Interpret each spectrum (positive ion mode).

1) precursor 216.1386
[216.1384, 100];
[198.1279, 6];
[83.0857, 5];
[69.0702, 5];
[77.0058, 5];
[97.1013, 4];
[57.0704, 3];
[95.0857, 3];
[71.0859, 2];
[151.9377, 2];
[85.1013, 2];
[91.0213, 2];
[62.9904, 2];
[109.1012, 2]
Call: Composition C14H18NO+; not identified further. Confidence 0.97. RT = 3.5 min.
Fragment ions: 57.0704 C4H9+; 69.0702 C5H9+; 71.0859 C5H11+; 83.0857 C6H11+; 85.1013 C6H13+; 95.0857 C7H11+; 97.1013 C7H13+; 109.1012 C8H13+; 198.1279 C14H16N+; 216.1384 C14H18NO+ precursor

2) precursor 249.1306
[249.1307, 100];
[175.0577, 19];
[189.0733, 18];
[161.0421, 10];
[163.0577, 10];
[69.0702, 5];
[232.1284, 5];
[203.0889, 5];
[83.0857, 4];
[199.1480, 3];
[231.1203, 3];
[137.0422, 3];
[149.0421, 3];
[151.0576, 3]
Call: Composition C15H21OS+; not identified further. Confidence 0.99. RT = 3.6 min.
Fragment ions: 69.0702 C5H9+; 83.0857 C6H11+; 137.0422 C8H9S+; 149.0421 C9H9S+; 151.0576 C9H11S+; 161.0421 C10H9S+; 163.0577 C10H11S+; 175.0577 C11H11S+; 189.0733 C12H13S+; 199.1480 C15H19+; 203.0889 C13H15S+; 231.1203 C15H19S+; 232.1284 C15H20S+•; 249.1307 C15H21OS+ precursor

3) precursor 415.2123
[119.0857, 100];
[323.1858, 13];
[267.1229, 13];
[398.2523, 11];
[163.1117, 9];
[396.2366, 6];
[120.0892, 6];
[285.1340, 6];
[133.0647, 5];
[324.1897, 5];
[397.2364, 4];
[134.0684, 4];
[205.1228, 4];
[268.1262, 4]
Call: Composition C24H31O6+; not identified further. Confidence 0.94. RT = 3.6 min.
Chance of each structure for C24H30O6 [M+H]+: Austinoneol, C=C1C2(C)CC3=C(C)C4(C=CC(=O)OC4(C)C)CCC3(C)C1(C(=O)OC)C(=O)C2O (0.13); other (0.87)
Fragment ions: 119.0857 C9H11+; 133.0647 C9H9O+; 163.1117 C11H15O+; 267.1229 C14H19O5+; 285.1340 C14H21O6+; 323.1858 C18H27O5+

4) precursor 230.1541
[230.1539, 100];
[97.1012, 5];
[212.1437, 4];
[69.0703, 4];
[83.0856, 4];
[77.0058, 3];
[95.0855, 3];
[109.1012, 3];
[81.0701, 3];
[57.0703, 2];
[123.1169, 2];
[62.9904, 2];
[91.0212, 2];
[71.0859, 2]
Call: Composition C15H20NO+; not identified further. Confidence 0.98. RT = 3.8 min.
Fragment ions: 57.0703 C4H9+; 69.0703 C5H9+; 71.0859 C5H11+; 81.0701 C6H9+; 83.0856 C6H11+; 95.0855 C7H11+; 97.1012 C7H13+; 109.1012 C8H13+; 123.1169 C9H15+; 212.1437 C15H18N+; 230.1539 C15H20NO+ precursor

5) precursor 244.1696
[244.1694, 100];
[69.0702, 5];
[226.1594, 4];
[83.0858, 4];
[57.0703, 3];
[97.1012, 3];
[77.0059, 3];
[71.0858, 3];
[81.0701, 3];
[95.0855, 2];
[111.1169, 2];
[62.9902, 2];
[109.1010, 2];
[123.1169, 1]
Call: Composition C16H22NO+; not identified further. Confidence 0.98. RT = 4.1 min.
Fragment ions: 57.0703 C4H9+; 69.0702 C5H9+; 71.0858 C5H11+; 81.0701 C6H9+; 83.0858 C6H11+; 95.0855 C7H11+; 97.1012 C7H13+; 109.1010 C8H13+; 111.1169 C8H15+; 123.1169 C9H15+; 226.1594 C16H20N+; 244.1694 C16H22NO+ precursor

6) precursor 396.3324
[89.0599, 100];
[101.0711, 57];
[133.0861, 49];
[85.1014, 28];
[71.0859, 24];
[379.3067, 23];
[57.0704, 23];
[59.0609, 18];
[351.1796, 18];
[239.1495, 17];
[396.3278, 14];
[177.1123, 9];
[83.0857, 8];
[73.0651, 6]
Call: Ion C20H46NO6+, likely [M+NH4]+ of C20H42O6; structure open. Confidence 0.94. RT = 4.4 min.
Chance of each structure for C20H42O6 [M+NH4]+: 2-[2-[2-[2-(2-decoxyethoxy)ethoxy]ethoxy]ethoxy]ethanol, CCCCCCCCCCOCCOCCOCCOCCOCCO (0.52); CCCCC(C)CCCCOCCOCCOCCOCCOCCO (0.06); CCCCCCC(C)CCOCCOCCOCCOCCOCCO (0.05); CC(C)CCCCCCCOCCOCCOCCOCCOCCO (0.04); CCCCCC(C)CCCOCCOCCOCCOCCOCCO (0.04); other (0.29)
Fragment ions: 57.0704 C4H9+; 71.0859 C5H11+; 73.0651 C4H9O+; 83.0857 C6H11+; 85.1014 C6H13+; 89.0599 C4H9O2+; 133.0861 C6H13O3+; 177.1123 C8H17O4+; 239.1495 C10H23O6+; 379.3067 C20H43O6+; 396.3278 C20H46NO6+ precursor

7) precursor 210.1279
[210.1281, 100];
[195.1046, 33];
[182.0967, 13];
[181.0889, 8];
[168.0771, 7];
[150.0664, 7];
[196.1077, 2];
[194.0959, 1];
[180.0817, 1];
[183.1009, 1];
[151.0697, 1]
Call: Ion C15H16N+, likely [M+H]+ of C15H15N; structure open. Class: Indoles and derivatives. Confidence 0.99. RT = 4.5 min.
Fragment ions: 181.0889 C13H11N+•; 182.0967 C13H12N+; 194.0959 C14H12N+; 195.1046 C14H13N+•; 210.1281 C15H16N+ precursor

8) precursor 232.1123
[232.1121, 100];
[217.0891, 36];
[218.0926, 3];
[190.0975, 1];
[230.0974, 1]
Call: Ion C17H14N+, likely [M+H]+ of C17H13N; structure open. Class: Indoles and derivatives. Confidence 0.93. RT = 4.6 min.
Fragment ions: 217.0891 C16H11N+•; 232.1121 C17H14N+ precursor

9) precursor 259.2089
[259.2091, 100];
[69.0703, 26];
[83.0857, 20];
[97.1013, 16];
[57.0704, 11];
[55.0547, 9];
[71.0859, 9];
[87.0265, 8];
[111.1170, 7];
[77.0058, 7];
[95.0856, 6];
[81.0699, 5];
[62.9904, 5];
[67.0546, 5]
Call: Tentative composition C15H31OS+. Confidence 0.59. RT = 4.6 min.
Chance of each structure for C15H30OS [M+H]+: 1-sulfinylpentadecane, CCCCCCCCCCCCCCC=S=O (0.10); other (0.90)
Fragment ions: 55.0547 C4H7+; 57.0704 C4H9+; 62.9904 CH3OS+; 67.0546 C5H7+; 69.0703 C5H9+; 71.0859 C5H11+; 77.0058 C2H5OS+; 81.0699 C6H9+; 83.0857 C6H11+; 87.0265 C4H7S+; 95.0856 C7H11+; 97.1013 C7H13+; 111.1170 C8H15+; 259.2091 C15H31OS+ precursor

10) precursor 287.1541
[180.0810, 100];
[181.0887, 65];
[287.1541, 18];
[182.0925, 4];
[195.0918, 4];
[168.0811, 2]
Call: Ion C20H19N2+, likely [M+H]+ of C20H18N2; structure open. Confidence 0.72. RT = 4.7 min.
Fragment ions: 180.0810 C13H10N+; 181.0887 C13H11N+•; 287.1541 C20H19N2+ precursor

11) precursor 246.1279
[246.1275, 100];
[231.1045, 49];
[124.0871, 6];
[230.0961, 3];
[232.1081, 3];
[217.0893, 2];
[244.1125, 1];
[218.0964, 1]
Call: Ion C18H16N+, likely [M+H]+ of C18H15N; structure open. Confidence 0.95. RT = 4.7 min.
Chance of each structure for C18H15N [M+H]+: 6,11-dimethyl-5H-benzo[b]carbazole, Cc1c2ccccc2c(C)c2c1[nH]c1ccccc12 (0.12); 5,6-dimethylbenzo[b]carbazole, Cc1c2ccccc2cc2c3ccccc3n(C)c12 (0.04); 5-ethyl-11H-benzo[a]carbazole, CCc1cc2c3ccccc3[nH]c2c2ccccc12 (0.04); other (0.80)
Fragment ions: 230.0961 C17H12N+; 231.1045 C17H13N+•; 246.1275 C18H16N+ precursor

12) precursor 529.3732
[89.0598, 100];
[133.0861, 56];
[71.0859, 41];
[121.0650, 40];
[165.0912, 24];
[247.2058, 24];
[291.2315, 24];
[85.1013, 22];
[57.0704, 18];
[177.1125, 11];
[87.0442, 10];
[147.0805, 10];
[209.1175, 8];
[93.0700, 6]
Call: Ion C29H53O8+, likely [M+H]+ of C29H52O8; structure open. Class: Phenol ethers. Confidence 0.97. RT = 4.8 min.
Chance of each structure for C29H52O8 [M+H]+: CCCCCCCCCc1ccc(OCCOCCOCCOCCOCCOCCOCCO)cc1 (0.43); CCCCCCC(C)(C)c1ccc(OCCOCCOCCOCCOCCOCCOCCO)cc1 (0.05); CCCCCCCCCc1ccccc1OCCOCCOCCOCCOCCOCCOCCO (0.03); other (0.49)
Fragment ions: 57.0704 C4H9+; 71.0859 C5H11+; 85.1013 C6H13+; 87.0442 C4H7O2+; 93.0700 C7H9+; 121.0650 C8H9O+; 147.0805 C10H11O+; 165.0912 C10H13O2+; 209.1175 C12H17O3+; 247.2058 C17H27O+; 291.2315 C19H31O2+

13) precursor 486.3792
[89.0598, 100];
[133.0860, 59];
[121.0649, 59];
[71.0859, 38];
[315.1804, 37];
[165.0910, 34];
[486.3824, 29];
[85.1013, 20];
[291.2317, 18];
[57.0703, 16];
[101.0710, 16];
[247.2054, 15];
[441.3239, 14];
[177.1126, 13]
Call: Ion C27H52NO6+, likely [M+NH4]+ of C27H48O6; structure open. Confidence 0.93. RT = 4.8 min.
Fragment ions: 57.0703 C4H9+; 71.0859 C5H11+; 85.1013 C6H13+; 121.0649 C8H9O+; 165.0910 C10H13O2+; 247.2054 C17H27O+; 315.1804 C16H27O6+; 486.3824 C27H52NO6+ precursor

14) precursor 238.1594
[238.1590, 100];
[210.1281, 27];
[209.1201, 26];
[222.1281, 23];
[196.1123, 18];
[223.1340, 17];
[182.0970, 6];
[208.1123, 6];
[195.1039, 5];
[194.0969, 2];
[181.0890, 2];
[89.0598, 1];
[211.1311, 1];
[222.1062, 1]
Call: Composition C17H20N+; not identified further. Confidence 1.00. RT = 4.9 min.
Fragment ions: 182.0970 C13H12N+; 194.0969 C14H12N+; 195.1039 C14H13N+•; 196.1123 C14H14N+; 208.1123 C15H14N+; 209.1201 C15H15N+•; 210.1281 C15H16N+; 222.1281 C16H16N+; 238.1590 C17H20N+ precursor

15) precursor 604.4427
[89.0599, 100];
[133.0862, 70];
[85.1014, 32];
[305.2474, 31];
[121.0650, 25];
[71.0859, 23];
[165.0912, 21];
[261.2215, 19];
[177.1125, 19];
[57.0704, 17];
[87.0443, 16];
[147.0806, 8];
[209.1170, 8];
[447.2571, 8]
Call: Level 3: related to the [M+NH4]+ ion of Nonoxynol-9, CCCCCCCCCc1ccc(OCCOCCOCCOCCOCCOCCOCCOCCOCCO)cc1, with -CH2O (-30.0106 Da). 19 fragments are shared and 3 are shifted. So [M+NH4]+ of C32H58O9. Treat the relationship as a lead only. RT = 4.9 min.
Fragment ions: 57.0704 C4H9+; 71.0859 C5H11+; 85.1014 C6H13+; 87.0443 C4H7O2+; 121.0650 C8H9O+; 147.0806 C10H11O+; 165.0912 C10H13O2+; 209.1170 C12H17O3+; 261.2215 C18H29O+; 305.2474 C20H33O2+

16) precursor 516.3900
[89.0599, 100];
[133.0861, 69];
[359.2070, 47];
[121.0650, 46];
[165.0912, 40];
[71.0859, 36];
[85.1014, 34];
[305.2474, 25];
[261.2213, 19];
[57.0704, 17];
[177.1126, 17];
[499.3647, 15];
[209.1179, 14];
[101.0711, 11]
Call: Composition C28H54NO7+; not identified further. Confidence 1.00. RT = 4.9 min.
Fragment ions: 57.0704 C4H9+; 71.0859 C5H11+; 85.1014 C6H13+; 121.0650 C8H9O+; 165.0912 C10H13O2+; 209.1179 C12H17O3+; 261.2213 C18H29O+; 359.2070 C18H31O7+; 499.3647 C28H51O7+

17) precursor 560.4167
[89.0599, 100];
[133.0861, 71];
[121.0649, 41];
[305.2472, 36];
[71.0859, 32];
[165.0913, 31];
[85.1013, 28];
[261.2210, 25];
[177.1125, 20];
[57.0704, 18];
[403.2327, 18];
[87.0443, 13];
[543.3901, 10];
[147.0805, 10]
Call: Ion C30H58NO8+, likely [M+NH4]+ of C30H54O8; structure open. Confidence 0.98. RT = 4.9 min.
Fragment ions: 57.0704 C4H9+; 71.0859 C5H11+; 85.1013 C6H13+; 87.0443 C4H7O2+; 121.0649 C8H9O+; 147.0805 C10H11O+; 165.0913 C10H13O2+; 261.2210 C18H29O+; 305.2472 C20H33O2+; 403.2327 C20H35O8+; 543.3901 C30H55O8+

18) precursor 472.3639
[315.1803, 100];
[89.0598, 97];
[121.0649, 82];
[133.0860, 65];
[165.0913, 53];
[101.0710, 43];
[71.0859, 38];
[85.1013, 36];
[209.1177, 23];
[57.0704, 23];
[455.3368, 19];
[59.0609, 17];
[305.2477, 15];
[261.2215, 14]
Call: Ion C26H50NO6+, likely [M+NH4]+ of C26H46O6; structure open. Confidence 0.96. RT = 4.9 min.
Chance of each structure for C26H46O6 [M+NH4]+: CCCCCCCC(C)(C)c1ccc(OCCOCCOCCOCCOCCO)cc1 (in silico) (0.07); CCCCCCCCCCc1ccc(OCCOCCOCCOCCOCCO)cc1 (in silico) (0.06); other (0.87)
Fragment ions: 57.0704 C4H9+; 71.0859 C5H11+; 85.1013 C6H13+; 121.0649 C8H9O+; 165.0913 C10H13O2+; 209.1177 C12H17O3+; 315.1803 C16H27O6+; 455.3368 C26H47O6+

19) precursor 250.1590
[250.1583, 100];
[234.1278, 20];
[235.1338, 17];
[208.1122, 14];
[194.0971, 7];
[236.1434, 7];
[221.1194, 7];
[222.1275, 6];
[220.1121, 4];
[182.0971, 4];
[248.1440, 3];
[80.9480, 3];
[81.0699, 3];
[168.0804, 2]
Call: Ion C18H20N+, likely [M+H]+ of C18H19N; structure open. Confidence 0.93. RT = 5.0 min.
Fragment ions: 81.0699 C6H9+; 168.0804 C12H10N+; 182.0971 C13H12N+; 194.0971 C14H12N+; 208.1122 C15H14N+; 220.1121 C16H14N+; 221.1194 C16H15N+•; 222.1275 C16H16N+; 234.1278 C17H16N+; 236.1434 C17H18N+; 250.1583 C18H20N+ precursor

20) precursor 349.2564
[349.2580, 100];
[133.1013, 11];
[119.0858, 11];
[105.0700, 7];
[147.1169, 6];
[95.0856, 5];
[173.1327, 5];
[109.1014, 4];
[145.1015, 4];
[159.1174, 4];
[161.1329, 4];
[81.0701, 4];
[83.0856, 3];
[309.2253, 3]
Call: Precursor ion composition C22H37OS+; no structure assigned. RT = 5.0 min.
Fragment ions: 81.0701 C6H9+; 83.0856 C6H11+; 95.0856 C7H11+; 105.0700 C8H9+; 109.1014 C8H13+; 119.0858 C9H11+; 133.1013 C10H13+; 145.1015 C11H13+; 147.1169 C11H15+; 159.1174 C12H15+; 161.1329 C12H17+; 173.1327 C13H17+; 309.2253 C19H33OS+; 349.2580 C22H37OS+ precursor

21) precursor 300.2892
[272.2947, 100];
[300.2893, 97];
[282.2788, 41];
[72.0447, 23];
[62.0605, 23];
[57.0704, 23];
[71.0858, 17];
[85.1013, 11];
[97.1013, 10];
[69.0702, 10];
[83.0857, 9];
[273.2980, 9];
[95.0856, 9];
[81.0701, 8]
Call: Ion C18H38NO2+, likely [M+H]+ of C18H37NO2; structure open. Confidence 0.82. RT = 5.2 min.
Fragment ions: 57.0704 C4H9+; 62.0605 C2H8NO+; 69.0702 C5H9+; 71.0858 C5H11+; 72.0447 C3H6NO+; 81.0701 C6H9+; 83.0857 C6H11+; 85.1013 C6H13+; 95.0856 C7H11+; 97.1013 C7H13+; 272.2947 C17H38NO+; 282.2788 C18H36NO+; 300.2893 C18H38NO2+ precursor

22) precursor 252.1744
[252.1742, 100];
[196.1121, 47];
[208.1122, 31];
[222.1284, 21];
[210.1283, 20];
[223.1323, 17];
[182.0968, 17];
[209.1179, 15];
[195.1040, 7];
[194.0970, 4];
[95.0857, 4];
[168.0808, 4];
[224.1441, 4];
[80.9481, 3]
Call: Ion C18H22N+, likely [M+H]+ of C18H21N; structure open. Confidence 0.92. RT = 5.2 min.
Fragment ions: 95.0857 C7H11+; 168.0808 C12H10N+; 182.0968 C13H12N+; 194.0970 C14H12N+; 195.1040 C14H13N+•; 196.1121 C14H14N+; 208.1122 C15H14N+; 210.1283 C15H16N+; 222.1284 C16H16N+; 224.1441 C16H18N+; 252.1742 C18H22N+ precursor

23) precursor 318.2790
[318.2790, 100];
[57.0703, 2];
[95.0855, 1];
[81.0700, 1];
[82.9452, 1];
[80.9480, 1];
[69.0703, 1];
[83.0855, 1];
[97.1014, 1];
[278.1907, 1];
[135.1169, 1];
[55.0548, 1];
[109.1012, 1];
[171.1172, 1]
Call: Composition C21H36NO+; not identified further. Confidence 0.92. RT = 5.4 min.
Fragment ions: 55.0548 C4H7+; 57.0703 C4H9+; 69.0703 C5H9+; 81.0700 C6H9+; 83.0855 C6H11+; 95.0855 C7H11+; 97.1014 C7H13+; 109.1012 C8H13+; 135.1169 C10H15+; 171.1172 C13H15+; 318.2790 C21H36NO+ precursor

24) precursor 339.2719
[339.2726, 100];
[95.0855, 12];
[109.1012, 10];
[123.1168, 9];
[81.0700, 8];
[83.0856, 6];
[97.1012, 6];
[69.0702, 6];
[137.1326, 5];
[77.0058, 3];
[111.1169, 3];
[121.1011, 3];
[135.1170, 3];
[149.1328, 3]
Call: Precursor ion composition C21H39OS+; no structure assigned. RT = 5.4 min.
Fragment ions: 69.0702 C5H9+; 77.0058 C2H5OS+; 81.0700 C6H9+; 83.0856 C6H11+; 95.0855 C7H11+; 97.1012 C7H13+; 109.1012 C8H13+; 111.1169 C8H15+; 121.1011 C9H13+; 123.1168 C9H15+; 135.1170 C10H15+; 137.1326 C10H17+; 149.1328 C11H17+; 339.2726 C21H39OS+ precursor

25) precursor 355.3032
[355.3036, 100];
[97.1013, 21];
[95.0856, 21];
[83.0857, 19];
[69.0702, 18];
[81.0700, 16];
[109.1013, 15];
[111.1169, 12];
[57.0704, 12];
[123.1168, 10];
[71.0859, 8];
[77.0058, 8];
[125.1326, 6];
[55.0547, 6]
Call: Formula only (level 4): C22H42OS, [M+H]+. RT = 5.9 min.
Fragment ions: 55.0547 C4H7+; 57.0704 C4H9+; 69.0702 C5H9+; 71.0859 C5H11+; 77.0058 C2H5OS+; 81.0700 C6H9+; 83.0857 C6H11+; 95.0856 C7H11+; 97.1013 C7H13+; 109.1013 C8H13+; 111.1169 C8H15+; 123.1168 C9H15+; 125.1326 C9H17+; 355.3036 C22H43OS+ precursor

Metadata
Source given for the study: environmental samples
Instrument: Q Exactive
Preparation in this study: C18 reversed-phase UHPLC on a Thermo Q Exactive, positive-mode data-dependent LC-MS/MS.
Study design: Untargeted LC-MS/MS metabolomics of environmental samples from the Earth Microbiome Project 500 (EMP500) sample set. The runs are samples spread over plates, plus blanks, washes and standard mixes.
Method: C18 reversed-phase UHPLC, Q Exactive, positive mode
Data set: EMP 500 Metabolomics
